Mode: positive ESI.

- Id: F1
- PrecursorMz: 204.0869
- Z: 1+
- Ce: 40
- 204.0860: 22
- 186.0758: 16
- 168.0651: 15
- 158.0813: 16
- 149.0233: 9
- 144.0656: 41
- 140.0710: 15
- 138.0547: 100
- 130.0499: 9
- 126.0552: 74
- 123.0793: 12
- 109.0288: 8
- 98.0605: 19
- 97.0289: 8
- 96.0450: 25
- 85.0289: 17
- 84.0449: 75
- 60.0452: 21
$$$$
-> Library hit: N-acetylglucosamine; C8H15NO6; [M+H-H2O]+; CC(O)=NC1C(O)OC(CO)C(O)C1O. The isomer N-Acetyl-D-Mannosamine (CC(=O)NC(C=O)C(O)C(O)C(O)CO) fits about as well. Compound class: Organic oxygen compounds > Organooxygen compounds. RT = 66 s.
Peak assignments: 60.0452: C2H6NO+; 84.0449: C4H6NO+; 85.0289: C4H5O2+; 96.0450: C5H6NO+; 97.0289: C5H5O2+; 98.0605: C5H8NO+; 109.0288: C6H5O2+; 126.0552: C6H8NO2+; 130.0499: C5H8NO3+; 138.0547: C7H8NO2+; 144.0656: C6H10NO3+; 186.0758: C8H12NO4+; 204.0860: C8H14NO5+ (precursor)

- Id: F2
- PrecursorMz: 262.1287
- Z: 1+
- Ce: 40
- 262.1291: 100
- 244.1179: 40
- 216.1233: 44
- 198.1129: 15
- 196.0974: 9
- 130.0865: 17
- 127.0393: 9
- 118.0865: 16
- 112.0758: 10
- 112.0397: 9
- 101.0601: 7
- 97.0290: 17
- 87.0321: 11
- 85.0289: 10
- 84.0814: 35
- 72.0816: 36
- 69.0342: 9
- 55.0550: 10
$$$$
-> The ion is C11H20NO6+. Class: Carboxylic acids and derivatives. RT = 66 s.
Peak assignments: 55.0550: C4H7+; 69.0342: C4H5O+; 72.0816: C4H10N+; 84.0814: C5H10N+; 85.0289: C4H5O2+; 97.0290: C5H5O2+; 101.0601: C5H9O2+; 112.0397: C5H6NO2+; 112.0758: C6H10NO+; 118.0865: C5H12NO2+; 127.0393: C6H7O3+; 130.0865: C6H12NO2+; 196.0974: C10H14NO3+; 198.1129: C10H16NO3+; 216.1233: C10H18NO4+; 244.1179: C11H18NO5+; 262.1291: C11H20NO6+ (precursor)

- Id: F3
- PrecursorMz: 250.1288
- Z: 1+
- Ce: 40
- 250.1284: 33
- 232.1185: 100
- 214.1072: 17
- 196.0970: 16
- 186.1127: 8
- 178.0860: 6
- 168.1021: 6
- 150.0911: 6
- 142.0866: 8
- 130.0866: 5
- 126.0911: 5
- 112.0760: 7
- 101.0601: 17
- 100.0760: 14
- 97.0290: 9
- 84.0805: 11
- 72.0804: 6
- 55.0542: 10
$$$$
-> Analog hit: a known compound | CC(CO)NC(C=O)C(O)C(O)C(O)CO | [M+H]+ | delta +12.0000 | +C. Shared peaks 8, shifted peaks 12. Formula C10H19NO6, [M+H]+. The formula is firmer than the structure. RT = 67 s.
Peak assignments: 84.0805: C5H10N+; 97.0290: C5H5O2+; 100.0760: C5H10NO+; 112.0760: C6H10NO+; 126.0911: C7H12NO+; 130.0866: C6H12NO2+; 142.0866: C7H12NO2+; 150.0911: C9H12NO+; 168.1021: C9H14NO2+; 178.0860: C10H12NO2+; 186.1127: C9H16NO3+; 196.0970: C10H14NO3+; 232.1185: C10H18NO5+; 250.1284: C10H20NO6+ (precursor)

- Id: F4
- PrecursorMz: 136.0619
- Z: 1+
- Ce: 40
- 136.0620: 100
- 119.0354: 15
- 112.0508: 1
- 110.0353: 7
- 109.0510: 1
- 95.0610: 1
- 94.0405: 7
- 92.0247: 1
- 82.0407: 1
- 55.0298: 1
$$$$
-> The ion is C5H6N5+. Class: Imidazopyrimidines. RT = 68 s.
Peak assignments: 55.0298: C2H3N2+; 82.0407: C3H4N3+; 94.0405: C4H4N3+; 109.0510: C4H5N4+; 119.0354: C5H3N4+; 136.0620: C5H6N5+ (precursor)

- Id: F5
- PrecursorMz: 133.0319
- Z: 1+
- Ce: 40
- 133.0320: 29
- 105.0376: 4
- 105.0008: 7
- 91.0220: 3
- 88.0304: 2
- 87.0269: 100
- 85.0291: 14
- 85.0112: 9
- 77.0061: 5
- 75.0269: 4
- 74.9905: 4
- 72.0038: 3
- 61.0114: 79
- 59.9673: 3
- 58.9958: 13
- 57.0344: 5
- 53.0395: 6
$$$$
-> The ion is C5H9O2S+. Class: Lactones. RT = 69 s.
Peak assignments: 53.0395: C4H5+; 57.0344: C3H5O+; 58.9958: C2H3S+; 61.0114: C2H5S+; 74.9905: C2H3OS+; 77.0061: C2H5OS+; 85.0112: C4H5S+; 85.0291: C4H5O2+; 87.0269: C4H7S+; 105.0008: C3H5O2S+; 133.0320: C5H9O2S+ (precursor)

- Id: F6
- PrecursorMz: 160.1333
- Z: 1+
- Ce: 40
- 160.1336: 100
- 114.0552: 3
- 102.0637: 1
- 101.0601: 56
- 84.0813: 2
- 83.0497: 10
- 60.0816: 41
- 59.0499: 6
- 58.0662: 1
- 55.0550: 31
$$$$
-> The ion is C8H18NO2+. RT = 70 s.
Peak assignments: 55.0550: C4H7+; 59.0499: C3H7O+; 60.0816: C3H10N+; 83.0497: C5H7O+; 101.0601: C5H9O2+; 160.1336: C8H18NO2+ (precursor)

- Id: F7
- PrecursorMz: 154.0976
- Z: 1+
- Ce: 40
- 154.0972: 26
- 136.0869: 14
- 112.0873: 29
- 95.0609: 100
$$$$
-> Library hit: N-Acetylhistamine; C7H11N3O; [M+H]+; CC(O)=NCCc1cnc[nH]1. Compound class: Carboxylic acids and derivatives. RT = 70 s.
Peak assignments: 95.0609: C5H7N2+; 112.0873: C5H10N3+; 136.0869: C7H10N3+; 154.0972: C7H12N3O+ (precursor)

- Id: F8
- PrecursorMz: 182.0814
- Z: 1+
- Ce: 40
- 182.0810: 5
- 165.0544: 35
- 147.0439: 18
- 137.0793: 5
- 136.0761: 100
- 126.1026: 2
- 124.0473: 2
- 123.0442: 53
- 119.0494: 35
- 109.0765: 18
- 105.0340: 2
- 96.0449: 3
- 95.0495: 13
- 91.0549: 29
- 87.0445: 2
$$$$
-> C9H11NO3, seen as [M+H]+. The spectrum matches Tyrosine, c1cc(CC(N)C(=O)O)ccc1O (MSI level 2). Belongs to Organic acids and derivatives / Carboxylic acids and derivatives. RT = 71 s.
Peak assignments: 91.0549: C7H7+; 95.0495: C6H7O+; 119.0494: C8H7O+; 123.0442: C7H7O2+; 136.0761: C8H10NO+; 147.0439: C9H7O2+; 165.0544: C9H9O3+; 182.0810: C9H12NO3+ (precursor)

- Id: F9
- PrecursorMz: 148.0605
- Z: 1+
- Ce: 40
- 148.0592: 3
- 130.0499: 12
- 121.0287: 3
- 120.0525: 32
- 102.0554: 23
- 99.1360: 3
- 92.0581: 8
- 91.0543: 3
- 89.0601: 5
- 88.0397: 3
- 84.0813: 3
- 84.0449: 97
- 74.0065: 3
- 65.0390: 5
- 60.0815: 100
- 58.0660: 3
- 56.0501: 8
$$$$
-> The ion is C5H10NO4+. Class: Carboxylic acids and derivatives. Possibly formed in the source. RT = 74 s.
Peak assignments: 56.0501: C3H6N+; 60.0815: C3H10N+; 84.0449: C4H6NO+; 89.0601: C4H9O2+; 102.0554: C4H8NO2+; 130.0499: C5H8NO3+

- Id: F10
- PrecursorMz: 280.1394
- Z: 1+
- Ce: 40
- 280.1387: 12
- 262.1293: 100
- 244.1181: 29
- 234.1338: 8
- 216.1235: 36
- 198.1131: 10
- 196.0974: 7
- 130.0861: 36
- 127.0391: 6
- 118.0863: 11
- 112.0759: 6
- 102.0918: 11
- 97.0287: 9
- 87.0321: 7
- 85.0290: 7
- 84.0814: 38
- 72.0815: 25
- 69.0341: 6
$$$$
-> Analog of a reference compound (CC(C)(C)C(N)C(=O)OCC(=O)C(O)C(O)C(O)CO); mass difference -14.0157, -CH2. 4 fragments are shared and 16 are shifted. That gives C11H21NO7 ([M+H]+). The link is tentative. RT = 76 s.
Peak assignments: 72.0815: C4H10N+; 84.0814: C5H10N+; 85.0290: C4H5O2+; 97.0287: C5H5O2+; 102.0918: C5H12NO+; 118.0863: C5H12NO2+; 130.0861: C6H12NO2+; 196.0974: C10H14NO3+; 198.1131: C10H16NO3+; 216.1235: C10H18NO4+; 234.1338: C10H20NO5+; 244.1181: C11H18NO5+; 262.1293: C11H20NO6+; 280.1387: C11H22NO7+ (precursor)

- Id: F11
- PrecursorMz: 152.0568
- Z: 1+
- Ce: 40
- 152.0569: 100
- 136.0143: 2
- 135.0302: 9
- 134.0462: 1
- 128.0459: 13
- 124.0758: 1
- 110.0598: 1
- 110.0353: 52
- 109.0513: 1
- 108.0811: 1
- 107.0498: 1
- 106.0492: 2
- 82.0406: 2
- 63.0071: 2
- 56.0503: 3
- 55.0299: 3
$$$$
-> C5H5N5O, [M+H]+: guanine or an isomer (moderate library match). n1c(N)[nH]c2nc[nH]c2c1=O. Belongs to Imidazopyrimidines. RT = 76 s.
Peak assignments: 109.0513: C4H5N4+; 110.0353: C4H4N3O+; 134.0462: C5H4N5+; 135.0302: C5H3N4O+; 152.0569: C5H6N5O+ (precursor)

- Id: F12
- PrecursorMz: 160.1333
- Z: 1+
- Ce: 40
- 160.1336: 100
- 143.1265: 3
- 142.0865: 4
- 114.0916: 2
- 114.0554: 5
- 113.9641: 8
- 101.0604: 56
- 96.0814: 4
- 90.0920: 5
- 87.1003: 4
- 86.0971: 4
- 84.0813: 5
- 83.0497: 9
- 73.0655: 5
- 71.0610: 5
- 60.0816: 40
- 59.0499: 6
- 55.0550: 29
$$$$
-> The ion is C8H18NO2+. RT = 77 s.
Peak assignments: 55.0550: C4H7+; 59.0499: C3H7O+; 60.0816: C3H10N+; 73.0655: C4H9O+; 83.0497: C5H7O+; 84.0813: C5H10N+; 86.0971: C5H12N+; 90.0920: C4H12NO+; 96.0814: C6H10N+; 101.0604: C5H9O2+; 114.0916: C6H12NO+; 160.1336: C8H18NO2+ (precursor)

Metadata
Source: Mus musculus
Mass spectrometer: ABI Sciex 5600 TripleTOF
Material: Feces
Treatment: ovariectomy plus saline injection
This injection: sample source: feces; chromatography: Reversed phase; ACQUITY UPLC BEH C18 (100 x 2.1mm,1.7um)
Title: Irisin promotes bone tissue repair and intestinal protection in osteoporotic mice
Accession: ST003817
